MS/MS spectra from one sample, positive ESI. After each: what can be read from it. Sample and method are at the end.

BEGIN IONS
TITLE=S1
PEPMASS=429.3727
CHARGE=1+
57.0707 7 C4H9+
69.0707 18 C5H9+
71.0863 12 C5H11+
81.0705 15 C6H9+
83.0861 7 C6H11+
85.1019 10 C6H13+
93.0702 7 C7H9+
95.0860 25 C7H11+
97.1017 8 C7H13+
105.0702 7 C8H9+
107.0859 13 C8H11+
109.1015 15 C8H13+
119.0855 10 C9H11+
121.1014 7 C9H13+
123.1168 8 C9H15+
133.1012 14 C10H13+
135.1168 7 C10H15+
145.1012 6 C11H13+
147.1165 12 C11H15+
149.1322 6 C11H17+
157.1008 5 C12H13+
159.1167 8 C12H15+
173.1322 6 C13H17+
175.1111 16
189.1274 8 C13H17O+
393.3519 11 C29H45+
411.3619 44 C29H47O+
429.3724 100 C29H49O2+ (precursor)
END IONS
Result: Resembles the [M+H-H2O]+ spectrum of cholestan-6-oxo-3,5-diol (LMST01010126) (CC(C)CCCC(C)C1CCC2C3CC(=O)C4(O)CC(O)CCC4(C)C3CCC12C, m/z 401.3414); the precursor differs by +C2H4. That gives C29H49O2+. The scaffold is a hypothesis. tR 6.6 min.

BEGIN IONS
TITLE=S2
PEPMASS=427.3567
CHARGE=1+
67.0546 6 C5H7+
69.0705 9 C5H9+
81.0706 26 C6H9+
83.0864 9 C6H11+
85.0653 8 C5H9O+
93.0703 6 C7H9+
95.0859 51 C7H11+
97.1019 8 C7H13+
105.0702 11 C8H9+
107.0857 19 C8H11+
109.1015 36 C8H13+
119.0857 18 C9H11+
121.1010 33 C9H13+
123.1168 19 C9H15+
133.1012 11 C10H13+
135.1166 23 C10H15+
143.0856 7 C11H11+
145.1007 12 C11H13+
147.1166 25 C11H15+
149.1328 6 C11H17+
159.1168 11 C12H15+
161.1324 9 C12H17+
177.1636 22 C13H21+
189.1638 10 C14H21+
199.1497 6 C15H19+
381.3540 7 C28H45+
409.3468 40 C29H45O+
427.3569 100 C29H47O2+ (precursor)
END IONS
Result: Composition C29H47O2+; not identified further. (p = 0.97). tR 6.6 min.

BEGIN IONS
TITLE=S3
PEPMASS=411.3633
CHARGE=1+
57.0709 7 C4H9+
69.0708 13 C5H9+
71.0863 8 C5H11+
79.0548 4 C6H7+
81.0706 27 C6H9+
83.0862 9 C6H11+
93.0705 8 C7H9+
95.0862 20 C7H11+
97.1017 6 C7H13+
105.0704 9 C8H9+
107.0859 9 C8H11+
109.1017 11 C8H13+
119.0856 7 C9H11+
121.1017 8 C9H13+
123.1171 7 C9H15+
133.1009 8 C10H13+
135.1168 8 C10H15+
137.1326 5 C10H17+
145.1012 7 C11H13+
147.1171 10 C11H15+
149.1330 5 C11H17+
157.1008 10 C12H13+
159.1171 7 C12H15+
171.1173 5 C13H15+
173.1334 5 C13H17+
175.1120 12 C12H15O+
393.3522 14 C29H45+
411.3634 100 C29H47O+ (precursor)
END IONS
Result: Composition C29H47O+; not identified further. Class: Steroids and steroid derivatives. (p = 1.00). tR 6.6 min.

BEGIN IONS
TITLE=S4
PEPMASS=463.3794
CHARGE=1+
57.0708 26 C4H9+
69.0708 33 C5H9+
71.0863 23 C5H11+
81.0706 18 C6H9+
83.0863 17 C6H11+
85.1019 9 C6H13+
93.0704 9 C7H9+
95.0861 16 C7H11+
97.1018 11 C7H13+
107.0860 18 C8H11+
109.1021 14 C8H13+
111.1172 8 C8H15+
119.0859 9 C9H11+
121.1013 10 C9H13+
137.0599 35 C8H9O2+
139.0755 19 C8H11O2+
151.0752 15 C9H11O2+
167.0703 15 C9H11O3+
177.0911 68 C11H13O2+
179.0700 31 C10H11O3+
399.3618 9 C28H47O+
403.3560 26
417.3725 13 C28H49O2+
427.3576 30 C29H47O2+
428.3608 10
445.3677 100 C29H49O3+
446.3691 20
463.3844 41 C29H51O4+ (precursor)
END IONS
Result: Composition C29H51O4+; not identified further. (p = 0.99). tR 6.6 min.

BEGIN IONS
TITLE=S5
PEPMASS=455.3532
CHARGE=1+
64.8880 5
81.0701 5 C6H9+
91.9789 7
93.0703 5 C7H9+
95.0861 20 C7H11+
107.0861 7 C8H11+
109.1015 6 C8H13+
113.1197 5
119.0857 5 C9H11+
123.1173 6 C9H15+
133.1022 8 C10H13+
135.1166 7 C10H15+
149.1323 5 C11H17+
159.1174 6 C12H15+
161.1335 6 C12H17+
217.1591 6 C15H21O+
219.1757 6 C15H23O+
410.3409 6
437.3421 26 C30H45O2+
455.3531 100 C30H47O3+ (precursor)
END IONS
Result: Composition C30H47O3+; not identified further. Class: Prenol lipids. (p = 0.99). tR 6.6 min.

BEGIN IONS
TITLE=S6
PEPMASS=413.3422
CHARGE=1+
57.0709 11 C4H9+
69.0707 15 C5H9+
81.0706 29 C6H9+
83.0861 11 C6H11+
93.0705 19 C7H9+
95.0861 46 C7H11+
97.1017 10 C7H13+
105.0703 12 C8H9+
107.0859 31 C8H11+
109.1016 31 C8H13+
119.0857 18 C9H11+
121.1015 24 C9H13+
123.1172 13 C9H15+
133.1013 22 C10H13+
135.1169 22 C10H15+
145.1014 21 C11H13+
147.1169 26 C11H15+
149.1327 18 C11H17+
159.1170 21 C12H15+
161.1326 20 C12H17+
163.1478 16 C12H19+
173.1327 10 C13H17+
175.1481 9 C13H19+
203.1790 10
217.1953 9
367.3373 25 C27H43+
395.3297 28
413.3405 100 C28H45O2+ (precursor)
END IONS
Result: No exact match. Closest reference: 22R-hydroxycholesterol (LMST01010086), CC(C)CCC(O)C(C)C1CCC2C3CC=C4CC(O)CCC4(C)C3CCC12C ([M+H-H2O]+ 385.3465), shifted by +27.9949 (+CO). Ion formula C28H45O2+. The scaffold is a hypothesis. tR 6.6 min.

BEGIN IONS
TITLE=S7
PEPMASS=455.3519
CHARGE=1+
67.9302 2
71.0501 4 C4H7O+
81.0705 7 C6H9+
95.0860 21 C7H11+
105.0701 5 C8H9+
107.0858 6 C8H11+
109.1015 6 C8H13+
119.0859 3 C9H11+
121.1014 5 C9H13+
123.0810 3 C8H11O+
123.1166 3 C9H15+
131.9024 3
133.1010 11 C10H13+
135.1170 6 C10H15+
147.1171 4 C11H15+
161.1326 4 C12H17+
163.1485 4 C12H19+
177.1272 3 C12H17O+
217.1590 17 C15H21O+
325.2891 11 C24H37+
437.3409 21
455.3520 100 C30H47O3+ (precursor)
END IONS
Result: Composition C30H47O3+; not identified further. (p = 0.99). tR 6.7 min.
Structure candidates for C30H46O3 [M+H]+, most likely first: 24,25-Epoxytirucall-7-en-3,23-dione, CC(CC(=O)C1OC1(C)C)C1CCC2(C)C3=CCC4C(C)(C)C(=O)CCC4(C)C3CCC12C (0.15); none of these (0.85)

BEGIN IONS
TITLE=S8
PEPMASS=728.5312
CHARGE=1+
55.0189 4 C3H3O+
57.0709 4 C4H9+
60.0454 20 C2H6NO+
69.0708 11 C5H9+
71.0866 4 C5H11+
81.0706 5 C6H9+
82.0660 50 C5H8N+
83.0863 24 C6H11+
91.0551 25 C7H7+
93.0707 49 C7H9+
94.0658 60 C6H8N+
95.0499 6 C6H7O+
95.0862 4 C7H11+
105.0705 6 C8H9+
107.0864 4 C8H11+
119.0858 4 C9H11+
147.0814 4
167.1434 19 C11H19O+
259.2064 6 C18H27O+
264.2331 6 C17H30NO+
276.2322 41 C18H30NO+
277.2164 6 C18H29O2+
294.2421 20
442.2439 3
518.4533 5
530.4581 12 C34H60NO3+
548.4676 100 C34H62NO4+
710.5225 29 C40H72NO9+
END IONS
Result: Composition C40H74NO10+; not identified further. Class: Sphingolipids. (p = 0.96). tR 6.7 min.

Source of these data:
Species: Carissa bispinosa
Mass spectrometer: Q Exactive
This injection: extract: ethyl acetate (100%); method: Q Exactive, reverse phase C18, ESI positive; material: leaves
Project: sdiv ecometabolomics toydataset
